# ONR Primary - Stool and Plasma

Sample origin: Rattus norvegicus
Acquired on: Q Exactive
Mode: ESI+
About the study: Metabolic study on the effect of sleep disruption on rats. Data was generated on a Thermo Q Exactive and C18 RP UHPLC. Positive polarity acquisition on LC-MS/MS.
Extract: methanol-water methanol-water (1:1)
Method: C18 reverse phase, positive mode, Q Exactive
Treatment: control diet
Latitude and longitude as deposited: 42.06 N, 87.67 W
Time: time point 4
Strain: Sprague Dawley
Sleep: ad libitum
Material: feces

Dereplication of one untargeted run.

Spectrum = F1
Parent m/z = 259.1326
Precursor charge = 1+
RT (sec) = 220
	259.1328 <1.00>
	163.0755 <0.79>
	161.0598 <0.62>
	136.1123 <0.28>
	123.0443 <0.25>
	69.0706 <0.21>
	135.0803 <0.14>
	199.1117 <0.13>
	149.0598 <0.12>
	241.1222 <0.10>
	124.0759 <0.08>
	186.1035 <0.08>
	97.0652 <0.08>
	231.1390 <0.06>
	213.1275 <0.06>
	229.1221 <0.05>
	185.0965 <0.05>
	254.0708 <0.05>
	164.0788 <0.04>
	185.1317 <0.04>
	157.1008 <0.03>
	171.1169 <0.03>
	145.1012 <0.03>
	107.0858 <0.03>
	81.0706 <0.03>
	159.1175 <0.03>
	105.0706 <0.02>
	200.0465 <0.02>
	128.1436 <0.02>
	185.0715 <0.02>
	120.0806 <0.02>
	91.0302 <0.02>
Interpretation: Composition C16H19O3+; not identified further.
Annotated peaks: 259.1328 = C16H19O3+ precursor; 241.1222 = C16H17O2+ (H2O lost); 231.1390 = C15H19O2+ (CO lost); 229.1221 = C15H17O2+ (CH2O lost); 213.1275 = C15H17O+ (CH2O2 lost); 199.1117 = C14H15O+ (C2H4O2 lost); 186.1035 = C13H14O+•; 185.0965 = C13H13O+ (C3H6O2 lost); 171.1169 = C13H15+ (C3H4O3 lost); 163.0755 = C10H11O2+ (C6H8O lost); 161.0598 = C10H9O2+ (C6H10O lost); 157.1008 = C12H13+; 149.0598 = C9H9O2+; 145.1012 = C11H13+; 135.0803 = C9H11O+; 123.0443 = C7H7O2+; 97.0652 = C6H9O+; 69.0706 = C5H9+

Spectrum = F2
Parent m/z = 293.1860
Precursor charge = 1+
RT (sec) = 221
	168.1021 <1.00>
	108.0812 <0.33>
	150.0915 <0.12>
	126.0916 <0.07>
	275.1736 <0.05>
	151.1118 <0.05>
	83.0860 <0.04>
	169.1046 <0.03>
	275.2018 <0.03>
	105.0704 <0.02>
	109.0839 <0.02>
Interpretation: Composition C16H25N2O3+; not identified further.
Annotated peaks: 168.1021 = C9H14NO2+; 151.1118 = C10H15O+; 150.0915 = C9H12NO+; 126.0916 = C7H12NO+; 108.0812 = C7H10N+

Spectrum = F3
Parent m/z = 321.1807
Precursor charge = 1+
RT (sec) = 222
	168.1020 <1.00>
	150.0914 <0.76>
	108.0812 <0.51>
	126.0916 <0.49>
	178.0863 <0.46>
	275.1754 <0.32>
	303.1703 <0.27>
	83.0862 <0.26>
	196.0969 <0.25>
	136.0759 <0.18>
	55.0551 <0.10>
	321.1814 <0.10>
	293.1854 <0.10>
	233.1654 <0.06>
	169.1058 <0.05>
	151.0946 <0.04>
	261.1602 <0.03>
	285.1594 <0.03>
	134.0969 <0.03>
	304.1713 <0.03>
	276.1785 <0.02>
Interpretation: Likely formula C17H24N2O4 ([M+H]+, ion C17H25N2O4+).
Annotated peaks: 321.1814 = C17H25N2O4+ precursor; 303.1703 = C17H23N2O3+ (H2O lost); 275.1754 = C16H23N2O2+ (CH2O2 lost); 233.1654 = C14H21N2O+ (C3H4O3 lost); 196.0969 = C10H14NO3+; 178.0863 = C10H12NO2+; 168.1020 = C9H14NO2+; 150.0914 = C9H12NO+; 136.0759 = C8H10NO+; 126.0916 = C7H12NO+; 108.0812 = C7H10N+; 83.0862 = C6H11+; 55.0551 = C4H7+

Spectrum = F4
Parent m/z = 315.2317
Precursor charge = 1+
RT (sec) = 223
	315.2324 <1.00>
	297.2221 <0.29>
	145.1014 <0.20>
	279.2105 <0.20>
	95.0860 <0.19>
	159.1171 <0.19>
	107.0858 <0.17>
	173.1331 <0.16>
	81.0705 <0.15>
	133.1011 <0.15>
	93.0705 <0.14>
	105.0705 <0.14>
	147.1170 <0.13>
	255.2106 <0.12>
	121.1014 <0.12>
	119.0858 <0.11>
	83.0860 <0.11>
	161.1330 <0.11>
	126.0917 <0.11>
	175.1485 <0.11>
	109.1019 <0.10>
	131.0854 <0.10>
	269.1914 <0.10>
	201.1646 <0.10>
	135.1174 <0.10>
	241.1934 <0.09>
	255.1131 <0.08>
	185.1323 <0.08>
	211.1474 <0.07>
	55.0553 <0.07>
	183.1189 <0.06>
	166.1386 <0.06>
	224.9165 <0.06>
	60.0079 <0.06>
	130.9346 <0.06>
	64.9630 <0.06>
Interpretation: Composition C21H31O2+; not identified further.
Possible structures (probability): 5beta-dihydrodeoxycorticosterone, CC12CCC(=O)CC1CCC1C2CCC2(C)C(C(=O)CO)CCC12 as [M+H-H2O]+: 36%; Alfaxalone, CC(=O)C1CCC2C3CCC4CC(O)CCC4(C)C3C(=O)CC12C as [M+H-H2O]+: 23%; Dihydrotestosterone acetate, CC(=O)OC1CCC2C3CCC4CC(=O)CCC4(C)C3CCC12C as [M+H-H2O]+: 6%; Tetrahydrodeoxycortisol, CC12CCC(O)CC1CCC1C2CCC2(C)C1CCC2(O)C(=O)CO as [M+H-2H2O]+: 5%; CC(=O)C12OC1CC1C3CCC4CC(O)CCC4(C)C3CCC12C as [M+H-H2O]+: 5%; not listed: 25%
Annotated peaks: 315.2324 = C21H31O2+ precursor; 297.2221 = C21H29O+ (H2O lost); 279.2105 = C21H27+ (2 H2O lost); 269.1914 = C19H25O+ (C2H6O lost); 255.2106 = C19H27+ (C2H4O2 lost); 201.1646 = C15H21+; 185.1323 = C14H17+; 175.1485 = C13H19+; 173.1331 = C13H17+; 161.1330 = C12H17+; 159.1171 = C12H15+; 147.1170 = C11H15+; 145.1014 = C11H13+; 135.1174 = C10H15+; 133.1011 = C10H13+; 131.0854 = C10H11+; 121.1014 = C9H13+; 119.0858 = C9H11+; 109.1019 = C8H13+; 107.0858 = C8H11+; 105.0705 = C8H9+; 95.0860 = C7H11+; 93.0705 = C7H9+; 83.0860 = C6H11+; 81.0705 = C6H9+; 55.0553 = C4H7+

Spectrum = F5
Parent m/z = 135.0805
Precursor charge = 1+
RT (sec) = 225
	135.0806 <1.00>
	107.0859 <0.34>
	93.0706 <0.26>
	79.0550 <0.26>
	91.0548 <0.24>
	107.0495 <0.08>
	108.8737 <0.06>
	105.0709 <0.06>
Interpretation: Composition C9H11O+; not identified further.
Annotated peaks: 135.0806 = C9H11O+ precursor; 107.0859 = C8H11+ (CO lost); 107.0495 = C7H7O+ (C2H4 lost); 105.0709 = C8H9+ (CH2O lost); 93.0706 = C7H9+ (C2H2O lost); 91.0548 = C7H7+ (C2H4O lost); 79.0550 = C6H7+ (C3H4O lost)

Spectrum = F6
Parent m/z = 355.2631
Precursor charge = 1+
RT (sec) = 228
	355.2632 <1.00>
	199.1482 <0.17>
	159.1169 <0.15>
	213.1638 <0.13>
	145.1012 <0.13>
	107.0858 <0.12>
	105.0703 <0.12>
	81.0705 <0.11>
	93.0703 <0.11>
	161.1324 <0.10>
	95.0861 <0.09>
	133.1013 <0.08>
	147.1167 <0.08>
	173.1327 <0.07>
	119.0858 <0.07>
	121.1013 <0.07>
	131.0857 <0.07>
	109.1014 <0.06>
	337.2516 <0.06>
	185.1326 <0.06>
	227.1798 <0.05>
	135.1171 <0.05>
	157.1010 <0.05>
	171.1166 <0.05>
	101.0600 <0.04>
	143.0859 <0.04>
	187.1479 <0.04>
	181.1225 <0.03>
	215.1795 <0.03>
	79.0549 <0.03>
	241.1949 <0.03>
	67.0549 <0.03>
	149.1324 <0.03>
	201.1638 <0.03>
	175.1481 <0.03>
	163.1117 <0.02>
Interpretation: Composition C24H35O2+; not identified further. Likely class: Steroids and steroid derivatives.
Annotated peaks: 355.2632 = C24H35O2+ precursor; 241.1949 = C18H25+; 227.1798 = C17H23+; 215.1795 = C16H23+; 213.1638 = C16H21+; 201.1638 = C15H21+; 199.1482 = C15H19+; 187.1479 = C14H19+; 185.1326 = C14H17+; 181.1225 = C11H17O2+; 175.1481 = C13H19+; 173.1327 = C13H17+; 171.1166 = C13H15+; 163.1117 = C11H15O+; 161.1324 = C12H17+; 159.1169 = C12H15+; 157.1010 = C12H13+; 149.1324 = C11H17+; 147.1167 = C11H15+; 145.1012 = C11H13+; 143.0859 = C11H11+; 135.1171 = C10H15+; 133.1013 = C10H13+; 131.0857 = C10H11+; 121.1013 = C9H13+; 119.0858 = C9H11+; 109.1014 = C8H13+; 107.0858 = C8H11+; 105.0703 = C8H9+; 101.0600 = C5H9O2+; 95.0861 = C7H11+; 93.0703 = C7H9+; 81.0705 = C6H9+; 79.0549 = C6H7+; 67.0549 = C5H7+

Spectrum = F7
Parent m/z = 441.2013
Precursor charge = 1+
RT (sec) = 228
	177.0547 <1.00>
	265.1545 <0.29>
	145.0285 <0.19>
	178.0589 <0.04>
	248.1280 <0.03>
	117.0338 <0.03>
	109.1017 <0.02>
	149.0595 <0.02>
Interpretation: Tentative: Diferuloyl putrescine (C24H28N2O6, [M+H]+), COc1cc(C=CC(=O)NCCCCNC(=O)C=Cc2ccc(O)c(OC)c2)ccc1O, or a close isomer. (Benzenoids / Phenols).
Annotated peaks: 265.1545 = C14H21N2O3+; 248.1280 = C14H18NO3+; 177.0547 = C10H9O3+; 149.0595 = C9H9O2+; 145.0285 = C9H5O2+; 117.0338 = C8H5O+

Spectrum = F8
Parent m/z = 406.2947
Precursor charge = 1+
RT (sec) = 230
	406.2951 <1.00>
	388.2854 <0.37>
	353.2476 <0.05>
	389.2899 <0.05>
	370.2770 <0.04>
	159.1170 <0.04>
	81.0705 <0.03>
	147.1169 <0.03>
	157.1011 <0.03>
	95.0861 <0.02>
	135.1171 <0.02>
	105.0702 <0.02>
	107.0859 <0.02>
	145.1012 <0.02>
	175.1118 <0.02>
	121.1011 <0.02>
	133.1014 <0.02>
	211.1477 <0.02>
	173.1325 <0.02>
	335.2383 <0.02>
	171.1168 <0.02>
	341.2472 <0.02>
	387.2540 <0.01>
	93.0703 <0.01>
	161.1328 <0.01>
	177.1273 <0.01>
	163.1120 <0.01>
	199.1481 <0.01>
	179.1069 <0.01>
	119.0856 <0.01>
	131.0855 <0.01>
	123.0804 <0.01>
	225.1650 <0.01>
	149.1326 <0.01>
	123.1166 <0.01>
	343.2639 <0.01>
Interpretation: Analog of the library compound (COC(=O)CCC(C)C1CCC2C3CC(=O)C4CC(O)CCC4(C)C3CCC12C); mass difference +0.9952, +N -CH. (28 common, 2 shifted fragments) Formula C24H39NO4, [M+H]+. The link is tentative.
Annotated peaks: 406.2951 = C24H40NO4+ precursor; 388.2854 = C24H38NO3+ (H2O lost); 199.1481 = C15H19+; 177.1273 = C12H17O+; 175.1118 = C12H15O+; 173.1325 = C13H17+; 171.1168 = C13H15+; 163.1120 = C11H15O+; 161.1328 = C12H17+; 159.1170 = C12H15+; 157.1011 = C12H13+; 149.1326 = C11H17+; 147.1169 = C11H15+; 145.1012 = C11H13+; 135.1171 = C10H15+; 133.1014 = C10H13+; 131.0855 = C10H11+; 123.0804 = C8H11O+; 121.1011 = C9H13+; 119.0856 = C9H11+; 107.0859 = C8H11+; 105.0702 = C8H9+; 95.0861 = C7H11+; 93.0703 = C7H9+; 81.0705 = C6H9+

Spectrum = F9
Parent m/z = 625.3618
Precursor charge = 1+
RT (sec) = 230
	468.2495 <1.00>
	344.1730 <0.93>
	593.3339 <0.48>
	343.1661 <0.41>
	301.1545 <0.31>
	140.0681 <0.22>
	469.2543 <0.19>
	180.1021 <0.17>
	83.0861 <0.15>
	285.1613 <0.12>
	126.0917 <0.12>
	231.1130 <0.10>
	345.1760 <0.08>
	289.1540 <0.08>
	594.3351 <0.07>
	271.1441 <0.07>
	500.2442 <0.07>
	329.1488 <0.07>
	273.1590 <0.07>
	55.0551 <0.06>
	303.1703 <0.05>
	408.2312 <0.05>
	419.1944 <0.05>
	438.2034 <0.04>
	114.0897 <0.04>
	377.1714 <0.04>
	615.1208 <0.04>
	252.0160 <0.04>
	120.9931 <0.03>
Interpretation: Likely formula C34H48N4O7 ([M+H]+, ion C34H49N4O7+). Likely class: Tetrapyrroles and derivatives.
Annotated peaks: 593.3339 = C33H45N4O6+ (CH4O lost); 500.2442 = C31H34NO5+; 468.2495 = C26H34N3O5+; 438.2034 = C24H28N3O5+; 419.1944 = C20H27N4O6+; 377.1714 = C19H25N2O6+; 344.1730 = C19H24N2O4+•; 343.1661 = C19H23N2O4+; 303.1703 = C17H23N2O3+; 301.1545 = C17H21N2O3+; 285.1613 = C17H21N2O2+; 271.1441 = C16H19N2O2+; 231.1130 = C13H15N2O2+; 180.1021 = C10H14NO2+; 126.0917 = C7H12NO+; 83.0861 = C6H11+; 55.0551 = C4H7+

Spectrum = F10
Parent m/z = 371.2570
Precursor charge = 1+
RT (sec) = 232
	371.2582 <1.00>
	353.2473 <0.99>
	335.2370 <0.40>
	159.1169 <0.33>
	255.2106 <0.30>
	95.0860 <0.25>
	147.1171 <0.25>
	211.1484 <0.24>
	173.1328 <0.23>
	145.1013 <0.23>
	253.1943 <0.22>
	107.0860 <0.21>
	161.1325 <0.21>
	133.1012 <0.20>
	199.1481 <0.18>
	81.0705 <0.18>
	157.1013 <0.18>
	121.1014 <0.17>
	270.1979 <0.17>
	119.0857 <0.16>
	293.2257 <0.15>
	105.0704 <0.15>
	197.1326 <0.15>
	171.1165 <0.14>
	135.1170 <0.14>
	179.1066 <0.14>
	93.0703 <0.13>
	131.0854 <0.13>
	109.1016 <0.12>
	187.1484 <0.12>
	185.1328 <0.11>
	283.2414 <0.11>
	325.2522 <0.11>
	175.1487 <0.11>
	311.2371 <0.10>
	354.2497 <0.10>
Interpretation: Composition C24H35O3+; not identified further. Likely class: Steroids and steroid derivatives.
Annotated peaks: 371.2582 = C24H35O3+ precursor; 353.2473 = C24H33O2+ (H2O lost); 335.2370 = C24H31O+ (2 H2O lost); 325.2522 = C23H33O+ (CH2O2 lost); 311.2371 = C22H31O+ (C2H4O2 lost); 270.1979 = C19H26O+•; 255.2106 = C19H27+; 211.1484 = C16H19+; 199.1481 = C15H19+; 197.1326 = C15H17+; 187.1484 = C14H19+; 185.1328 = C14H17+; 179.1066 = C11H15O2+; 175.1487 = C13H19+; 173.1328 = C13H17+; 171.1165 = C13H15+; 161.1325 = C12H17+; 159.1169 = C12H15+; 157.1013 = C12H13+; 147.1171 = C11H15+; 145.1013 = C11H13+; 135.1170 = C10H15+; 133.1012 = C10H13+; 131.0854 = C10H11+; 121.1014 = C9H13+; 119.0857 = C9H11+; 109.1016 = C8H13+; 107.0860 = C8H11+; 105.0704 = C8H9+; 95.0860 = C7H11+; 93.0703 = C7H9+; 81.0705 = C6H9+

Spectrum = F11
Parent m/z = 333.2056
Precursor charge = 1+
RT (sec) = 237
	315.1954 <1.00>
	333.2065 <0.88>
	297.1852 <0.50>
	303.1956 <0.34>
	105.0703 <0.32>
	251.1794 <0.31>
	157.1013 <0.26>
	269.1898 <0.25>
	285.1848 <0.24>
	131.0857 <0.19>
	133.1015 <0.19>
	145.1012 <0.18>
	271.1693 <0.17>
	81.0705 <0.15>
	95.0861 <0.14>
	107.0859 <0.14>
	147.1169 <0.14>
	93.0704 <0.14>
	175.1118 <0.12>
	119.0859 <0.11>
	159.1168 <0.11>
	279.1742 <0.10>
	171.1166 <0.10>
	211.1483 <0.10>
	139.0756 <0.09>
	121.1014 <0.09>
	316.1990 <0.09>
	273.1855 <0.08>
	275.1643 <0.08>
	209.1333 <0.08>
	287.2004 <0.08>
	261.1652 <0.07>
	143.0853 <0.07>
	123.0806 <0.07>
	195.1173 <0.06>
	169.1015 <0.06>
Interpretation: Composition C20H29O4+; not identified further.
Annotated peaks: 333.2065 = C20H29O4+ precursor; 315.1954 = C20H27O3+ (H2O lost); 303.1956 = C19H27O3+ (CH2O lost); 297.1852 = C20H25O2+ (2 H2O lost); 287.2004 = C19H27O2+ (CH2O2 lost); 285.1848 = C19H25O2+ (CH4O2 lost); 279.1742 = C20H23O+ (3 H2O lost); 275.1643 = C17H23O3+ (C3H6O lost); 273.1855 = C18H25O2+ (C2H4O2 lost); 271.1693 = C18H23O2+ (C2H6O2 lost); 269.1898 = C19H25O+ (CH2O2 + H2O lost); 261.1652 = C20H21+ (H8O4 lost); 251.1794 = C19H23+ (CH6O4 lost); 211.1483 = C16H19+; 175.1118 = C12H15O+; 171.1166 = C13H15+; 169.1015 = C13H13+; 159.1168 = C12H15+; 157.1013 = C12H13+; 147.1169 = C11H15+; 145.1012 = C11H13+; 143.0853 = C11H11+; 139.0756 = C8H11O2+; 133.1015 = C10H13+; 131.0857 = C10H11+; 123.0806 = C8H11O+; 121.1014 = C9H13+; 119.0859 = C9H11+; 107.0859 = C8H11+; 105.0703 = C8H9+; 95.0861 = C7H11+; 93.0704 = C7H9+; 81.0705 = C6H9+

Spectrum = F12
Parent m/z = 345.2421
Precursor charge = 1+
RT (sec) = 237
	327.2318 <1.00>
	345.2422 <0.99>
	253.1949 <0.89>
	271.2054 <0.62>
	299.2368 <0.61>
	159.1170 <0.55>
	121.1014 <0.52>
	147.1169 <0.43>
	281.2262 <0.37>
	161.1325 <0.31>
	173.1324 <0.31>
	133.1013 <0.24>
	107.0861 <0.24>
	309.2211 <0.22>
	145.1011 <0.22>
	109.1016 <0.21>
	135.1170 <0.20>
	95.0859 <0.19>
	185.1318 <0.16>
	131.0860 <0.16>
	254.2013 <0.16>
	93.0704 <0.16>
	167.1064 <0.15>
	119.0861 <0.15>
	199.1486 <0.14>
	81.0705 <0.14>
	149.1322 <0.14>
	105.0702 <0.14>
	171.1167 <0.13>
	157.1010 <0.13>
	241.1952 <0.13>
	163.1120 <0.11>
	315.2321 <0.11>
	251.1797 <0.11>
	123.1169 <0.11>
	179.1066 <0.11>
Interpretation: Composition C22H33O3+; not identified further.
Possible structures (probability): Dinorhyocholic acid, CC(C(=O)O)C1CCC2C3C(O)C(O)C4CC(O)CCC4(C)C3CCC12C as [M+H-2H2O]+: 17%; CC1C(=O)OC2CC3C4CCC5CC6OC6CC5(C)C4CCC3(C)C21 as [M+H]+: 9%; CC1C(=O)OC2CC3C4CCC5CC(O)C(O)CC5(C)C4CCC3(C)C21 as [M+H-H2O]+: 7%; CC(C(=O)O)C1CCC2C3CC(=O)C45CC4CCC5(C)C3CCC12C as [M+H]+: 4%; CC1C(=O)OC2CC3C4CCC5CC(=O)CCC5(C)C4CCC3(C)C21 as [M+H]+: 4%; not listed: 59%
Annotated peaks: 345.2422 = C22H33O3+ precursor; 327.2318 = C22H31O2+ (H2O lost); 315.2321 = C21H31O2+ (CH2O lost); 309.2211 = C22H29O+ (2 H2O lost); 299.2368 = C21H31O+ (CH2O2 lost); 281.2262 = C21H29+ (CH2O2 + H2O lost); 271.2054 = C19H27O+ (C3H6O2 lost); 253.1949 = C19H25+ (C3H8O3 lost); 251.1797 = C19H23+ (C3H10O3 lost); 241.1952 = C18H25+; 199.1486 = C15H19+; 179.1066 = C11H15O2+; 173.1324 = C13H17+; 171.1167 = C13H15+; 167.1064 = C10H15O2+; 163.1120 = C11H15O+; 161.1325 = C12H17+; 159.1170 = C12H15+; 157.1010 = C12H13+; 149.1322 = C11H17+; 147.1169 = C11H15+; 145.1011 = C11H13+; 135.1170 = C10H15+; 133.1013 = C10H13+; 131.0860 = C10H11+; 123.1169 = C9H15+; 121.1014 = C9H13+; 119.0861 = C9H11+; 109.1016 = C8H13+; 107.0861 = C8H11+; 105.0702 = C8H9+; 95.0859 = C7H11+; 93.0704 = C7H9+; 81.0705 = C6H9+

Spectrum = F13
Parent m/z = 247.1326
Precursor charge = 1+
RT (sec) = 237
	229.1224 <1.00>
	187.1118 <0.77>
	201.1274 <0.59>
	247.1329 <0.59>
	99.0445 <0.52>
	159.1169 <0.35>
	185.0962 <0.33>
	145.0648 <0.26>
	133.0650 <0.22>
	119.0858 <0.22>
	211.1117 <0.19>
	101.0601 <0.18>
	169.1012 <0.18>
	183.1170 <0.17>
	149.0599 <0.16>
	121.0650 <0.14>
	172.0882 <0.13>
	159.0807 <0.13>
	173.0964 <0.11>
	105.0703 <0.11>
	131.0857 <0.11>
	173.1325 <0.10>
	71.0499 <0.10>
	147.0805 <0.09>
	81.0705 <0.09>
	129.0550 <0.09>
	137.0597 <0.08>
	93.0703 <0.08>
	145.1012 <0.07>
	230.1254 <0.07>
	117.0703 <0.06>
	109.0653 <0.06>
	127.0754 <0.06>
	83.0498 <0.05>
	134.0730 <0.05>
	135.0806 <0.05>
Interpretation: Composition C15H19O3+; not identified further.
Annotated peaks: 247.1329 = C15H19O3+ precursor; 229.1224 = C15H17O2+ (H2O lost); 211.1117 = C15H15O+ (2 H2O lost); 201.1274 = C14H17O+ (CH2O2 lost); 187.1118 = C13H15O+ (C2H4O2 lost); 185.0962 = C13H13O+ (C2H6O2 lost); 183.1170 = C14H15+ (CH2O2 + H2O lost); 173.1325 = C13H17+ (C2H2O3 lost); 173.0964 = C12H13O+ (C3H6O2 lost); 172.0882 = C12H12O+•; 169.1012 = C13H13+ (C2H6O3 lost); 159.1169 = C12H15+ (C3H4O3 lost); 159.0807 = C11H11O+ (C4H8O2 lost); 149.0599 = C9H9O2+ (C6H10O lost); 147.0805 = C10H11O+; 145.1012 = C11H13+; 145.0648 = C10H9O+; 137.0597 = C8H9O2+; 135.0806 = C9H11O+; 133.0650 = C9H9O+; 131.0857 = C10H11+; 129.0550 = C6H9O3+; 127.0754 = C7H11O2+; 121.0650 = C8H9O+; 119.0858 = C9H11+; 117.0703 = C9H9+; 109.0653 = C7H9O+; 105.0703 = C8H9+; 101.0601 = C5H9O2+; 99.0445 = C5H7O2+; 93.0703 = C7H9+; 83.0498 = C5H7O+; 81.0705 = C6H9+; 71.0499 = C4H7O+

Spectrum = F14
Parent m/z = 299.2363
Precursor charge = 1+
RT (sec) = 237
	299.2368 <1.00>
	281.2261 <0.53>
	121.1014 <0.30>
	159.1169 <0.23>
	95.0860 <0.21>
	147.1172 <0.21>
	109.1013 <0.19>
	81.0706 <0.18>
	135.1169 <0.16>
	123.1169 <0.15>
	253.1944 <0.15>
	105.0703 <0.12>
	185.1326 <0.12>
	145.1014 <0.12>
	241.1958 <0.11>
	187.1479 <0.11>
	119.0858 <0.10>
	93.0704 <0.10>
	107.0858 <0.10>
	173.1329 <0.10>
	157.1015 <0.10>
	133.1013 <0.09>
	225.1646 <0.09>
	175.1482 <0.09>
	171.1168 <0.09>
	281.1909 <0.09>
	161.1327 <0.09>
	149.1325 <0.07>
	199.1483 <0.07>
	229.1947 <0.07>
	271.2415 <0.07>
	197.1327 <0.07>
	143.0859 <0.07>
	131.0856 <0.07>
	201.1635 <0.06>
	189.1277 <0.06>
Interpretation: Composition C21H31O+; not identified further. Likely class: Steroids and steroid derivatives.
Annotated peaks: 299.2368 = C21H31O+ precursor; 281.2261 = C21H29+ (H2O lost); 241.1958 = C18H25+ (C3H6O lost); 229.1947 = C17H25+ (C4H6O lost); 225.1646 = C17H21+ (C4H10O lost); 201.1635 = C15H21+ (C6H10O lost); 199.1483 = C15H19+; 197.1327 = C15H17+; 189.1277 = C13H17O+; 187.1479 = C14H19+; 185.1326 = C14H17+; 175.1482 = C13H19+; 173.1329 = C13H17+; 171.1168 = C13H15+; 161.1327 = C12H17+; 159.1169 = C12H15+; 157.1015 = C12H13+; 149.1325 = C11H17+; 147.1172 = C11H15+; 145.1014 = C11H13+; 143.0859 = C11H11+; 135.1169 = C10H15+; 133.1013 = C10H13+; 131.0856 = C10H11+; 123.1169 = C9H15+; 121.1014 = C9H13+; 119.0858 = C9H11+; 109.1013 = C8H13+; 107.0858 = C8H11+; 105.0703 = C8H9+; 95.0860 = C7H11+; 93.0704 = C7H9+; 81.0706 = C6H9+

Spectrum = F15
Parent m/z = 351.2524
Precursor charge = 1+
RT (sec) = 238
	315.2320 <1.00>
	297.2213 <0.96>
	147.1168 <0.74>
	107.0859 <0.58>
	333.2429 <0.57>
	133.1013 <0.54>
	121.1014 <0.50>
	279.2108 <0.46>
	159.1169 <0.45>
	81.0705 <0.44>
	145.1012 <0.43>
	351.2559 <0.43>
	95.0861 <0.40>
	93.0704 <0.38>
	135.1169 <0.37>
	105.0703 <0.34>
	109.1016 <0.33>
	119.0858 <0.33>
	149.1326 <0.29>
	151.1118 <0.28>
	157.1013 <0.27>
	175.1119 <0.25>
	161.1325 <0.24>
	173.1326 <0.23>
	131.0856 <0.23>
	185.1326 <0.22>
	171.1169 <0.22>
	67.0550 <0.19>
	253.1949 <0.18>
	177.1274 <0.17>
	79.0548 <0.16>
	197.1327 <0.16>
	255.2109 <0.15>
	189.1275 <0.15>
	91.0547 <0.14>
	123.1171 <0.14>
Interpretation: Likely formula C21H34O4 ([M+H]+, ion C21H35O4+). Likely class: Steroids and steroid derivatives.
Possible structures for C21H34O4 [M+H]+ (probability): 3alpha,20alpha,21-Trihydroxy-5beta-pregnane-11-one, CC12CC(=O)C3C(CCC4CC(O)CCC43C)C1CCC2C(O)CO: 30%; Pregnanetriolone, CC(O)C1(O)CCC2C3CCC4CC(O)CCC4(C)C3C(=O)CC21C: 7%; not listed: 63%
Annotated peaks: 351.2559 = C21H35O4+ precursor; 333.2429 = C21H33O3+ (H2O lost); 315.2320 = C21H31O2+ (2 H2O lost); 297.2213 = C21H29O+ (3 H2O lost); 279.2108 = C21H27+ (H8O4 lost); 255.2109 = C19H27+ (C2H8O4 lost); 253.1949 = C19H25+ (C2H10O4 lost); 189.1275 = C13H17O+; 185.1326 = C14H17+; 177.1274 = C12H17O+; 175.1119 = C12H15O+; 173.1326 = C13H17+; 171.1169 = C13H15+; 161.1325 = C12H17+; 159.1169 = C12H15+; 157.1013 = C12H13+; 151.1118 = C10H15O+; 149.1326 = C11H17+; 147.1168 = C11H15+; 145.1012 = C11H13+; 135.1169 = C10H15+; 133.1013 = C10H13+; 131.0856 = C10H11+; 123.1171 = C9H15+; 121.1014 = C9H13+; 119.0858 = C9H11+; 109.1016 = C8H13+; 107.0859 = C8H11+; 105.0703 = C8H9+; 95.0861 = C7H11+; 93.0704 = C7H9+; 91.0547 = C7H7+; 81.0705 = C6H9+; 79.0548 = C6H7+; 67.0550 = C5H7+

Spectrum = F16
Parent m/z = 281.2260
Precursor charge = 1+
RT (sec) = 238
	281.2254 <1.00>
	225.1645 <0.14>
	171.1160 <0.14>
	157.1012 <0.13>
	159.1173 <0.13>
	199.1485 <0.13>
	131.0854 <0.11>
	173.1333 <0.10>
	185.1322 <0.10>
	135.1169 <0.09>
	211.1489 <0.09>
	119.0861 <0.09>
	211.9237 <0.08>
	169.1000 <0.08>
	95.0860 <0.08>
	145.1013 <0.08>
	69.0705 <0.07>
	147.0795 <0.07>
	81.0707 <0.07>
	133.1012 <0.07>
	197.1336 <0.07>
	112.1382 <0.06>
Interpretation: Composition C21H29+; not identified further.
Annotated peaks: 281.2254 = C21H29+ precursor; 225.1645 = C17H21+ (C4H8 lost); 211.1489 = C16H19+ (C5H10 lost); 199.1485 = C15H19+ (C6H10 lost); 197.1336 = C15H17+ (C6H12 lost); 185.1322 = C14H17+ (C7H12 lost); 173.1333 = C13H17+; 159.1173 = C12H15+; 157.1012 = C12H13+; 145.1013 = C11H13+; 135.1169 = C10H15+; 133.1012 = C10H13+; 131.0854 = C10H11+; 119.0861 = C9H11+; 95.0860 = C7H11+; 81.0707 = C6H9+; 69.0705 = C5H9+

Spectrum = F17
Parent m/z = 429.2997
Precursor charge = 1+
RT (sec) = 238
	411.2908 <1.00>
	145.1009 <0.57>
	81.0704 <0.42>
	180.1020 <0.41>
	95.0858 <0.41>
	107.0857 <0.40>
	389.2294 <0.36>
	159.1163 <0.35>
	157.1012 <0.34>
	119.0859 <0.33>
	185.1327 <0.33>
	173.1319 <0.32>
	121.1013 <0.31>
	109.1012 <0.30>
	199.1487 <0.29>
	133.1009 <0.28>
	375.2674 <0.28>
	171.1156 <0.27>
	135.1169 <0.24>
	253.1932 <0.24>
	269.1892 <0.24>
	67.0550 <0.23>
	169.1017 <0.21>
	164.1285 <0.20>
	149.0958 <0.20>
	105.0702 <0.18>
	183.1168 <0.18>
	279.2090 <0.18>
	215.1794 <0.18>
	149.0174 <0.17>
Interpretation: Composition C27H41O4+; not identified further.
Annotated peaks: 411.2908 = C27H39O3+ (H2O lost); 215.1794 = C16H23+; 199.1487 = C15H19+; 185.1327 = C14H17+; 183.1168 = C14H15+; 173.1319 = C13H17+; 169.1017 = C13H13+; 159.1163 = C12H15+; 157.1012 = C12H13+; 149.0958 = C10H13O+; 145.1009 = C11H13+; 135.1169 = C10H15+; 133.1009 = C10H13+; 121.1013 = C9H13+; 119.0859 = C9H11+; 109.1012 = C8H13+; 107.0857 = C8H11+; 105.0702 = C8H9+; 95.0858 = C7H11+; 81.0704 = C6H9+; 67.0550 = C5H7+

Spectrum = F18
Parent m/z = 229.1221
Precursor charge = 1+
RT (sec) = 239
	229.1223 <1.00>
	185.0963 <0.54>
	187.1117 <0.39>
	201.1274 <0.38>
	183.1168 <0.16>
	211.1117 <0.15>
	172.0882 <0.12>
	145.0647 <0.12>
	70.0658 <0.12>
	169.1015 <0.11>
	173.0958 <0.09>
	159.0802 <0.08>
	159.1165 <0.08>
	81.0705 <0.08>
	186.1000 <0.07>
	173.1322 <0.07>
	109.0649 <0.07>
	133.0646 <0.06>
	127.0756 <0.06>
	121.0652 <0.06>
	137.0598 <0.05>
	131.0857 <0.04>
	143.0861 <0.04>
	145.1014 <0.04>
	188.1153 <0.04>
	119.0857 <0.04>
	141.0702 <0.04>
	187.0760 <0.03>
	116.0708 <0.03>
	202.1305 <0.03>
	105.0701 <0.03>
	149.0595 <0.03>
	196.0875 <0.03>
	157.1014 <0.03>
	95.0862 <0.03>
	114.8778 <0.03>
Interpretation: Precursor ion composition C15H17O2+; no structure assigned. Co-elutes with F13, which gives this ion as a fragment: possibly formed in the source.
Annotated peaks: 229.1223 = C15H17O2+ precursor; 211.1117 = C15H15O+ (H2O lost); 201.1274 = C14H17O+ (CO lost); 187.1117 = C13H15O+ (C2H2O lost); 187.0760 = C12H11O2+ (C3H6 lost); 185.0963 = C13H13O+ (C2H4O lost); 183.1168 = C14H15+ (CH2O2 lost); 173.1322 = C13H17+ (C2O2 lost); 173.0958 = C12H13O+ (C3H4O lost); 172.0882 = C12H12O+•; 169.1015 = C13H13+ (C2H4O2 lost); 159.1165 = C12H15+ (C3H2O2 lost); 159.0802 = C11H11O+ (C4H6O lost); 157.1014 = C12H13+ (C3H4O2 lost); 149.0595 = C9H9O2+ (C6H8 lost); 145.1014 = C11H13+ (C4H4O2 lost); 145.0647 = C10H9O+ (C5H8O lost); 143.0861 = C11H11+ (C4H6O2 lost); 141.0702 = C11H9+ (C4H8O2 lost); 137.0598 = C8H9O2+ (C7H8 lost); 133.0646 = C9H9O+ (C6H8O lost); 131.0857 = C10H11+ (C5H6O2 lost); 127.0756 = C7H11O2+; 121.0652 = C8H9O+; 119.0857 = C9H11+; 109.0649 = C7H9O+; 105.0701 = C8H9+; 95.0862 = C7H11+; 81.0705 = C6H9+
